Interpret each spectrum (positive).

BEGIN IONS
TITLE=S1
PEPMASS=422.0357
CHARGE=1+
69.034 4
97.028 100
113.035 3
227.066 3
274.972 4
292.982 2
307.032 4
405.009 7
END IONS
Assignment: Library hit: Uridine 5'-diphosphate; C9H14N2O12P2; [M+NH4]+; O=c1ccn(C2OC(COP(=O)(O)OP(=O)(O)O)C(O)C2O)c(=O)[nH]1. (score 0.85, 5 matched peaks). Retention 10.1 min. CE 57.
Annotated peaks: 97.028 = C5H5O2+; 227.066 = C9H11N2O5+; 274.972 = C5H9O9P2+; 405.009 = C9H15N2O12P2+ (loss of NH3)

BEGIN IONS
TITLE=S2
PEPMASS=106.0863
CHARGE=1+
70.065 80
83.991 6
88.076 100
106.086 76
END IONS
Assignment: Ion C4H12NO2+, likely [M+H]+ of C4H11NO2; structure open. Retention 10.2 min. CE 57.
Possible structures for C4H11NO2 [M+H]+ (probability): Diethanolamine, OCCNCCO 6%; 1-[hydroxy(methyl)amino]propan-2-ol, CC(O)CN(C)O 6%; 1-aminobutane-1,3-diol, CC(O)CC(N)O 4%; other 84%
Annotated peaks: 70.065 = C4H8N+ (loss of 2 H2O); 88.076 = C4H10NO+ (loss of H2O); 106.086 = precursor

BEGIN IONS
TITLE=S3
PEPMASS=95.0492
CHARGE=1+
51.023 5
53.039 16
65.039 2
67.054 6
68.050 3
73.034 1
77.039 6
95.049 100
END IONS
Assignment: Composition C6H7O+; not identified further. Retention 11.5 min. CE 57.
Annotated peaks: 51.023 = C4H3+ (loss of C2H4O); 53.039 = C4H5+ (loss of C2H2O); 65.039 = C5H5+ (loss of CH2O); 67.054 = C5H7+ (loss of CO); 77.039 = C6H5+ (loss of H2O); 95.049 = precursor

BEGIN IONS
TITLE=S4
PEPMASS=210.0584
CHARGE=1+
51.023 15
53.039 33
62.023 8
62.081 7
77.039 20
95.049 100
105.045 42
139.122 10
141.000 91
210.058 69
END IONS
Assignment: Composition C10H12NO2S+; not identified further. Retention 11.5 min. CE 57.
Annotated peaks: 51.023 = C4H3+; 53.039 = C4H5+; 77.039 = C6H5+; 95.049 = C6H7O+; 141.000 = C6H5O2S+ (loss of C4H7N); 210.058 = precursor

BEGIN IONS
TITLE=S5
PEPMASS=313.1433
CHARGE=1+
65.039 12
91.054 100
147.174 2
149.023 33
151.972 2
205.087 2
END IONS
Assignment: Composition C19H21O4+; not identified further. Retention 11.9 min. CE 57.
Annotated peaks: 65.039 = C5H5+; 91.054 = C7H7+; 149.023 = C8H5O3+

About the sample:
Source: Homo sapiens; Rickettsia parkeri
MS platform: Thermo Q Exactive HF hybrid Orbitrap
Strain: A549
Treatment: Rickettsia parkeri infection
Time: 4 days
Material: A549 cells
This injection: genotype: Rickettsia parkeri & human
Dataset: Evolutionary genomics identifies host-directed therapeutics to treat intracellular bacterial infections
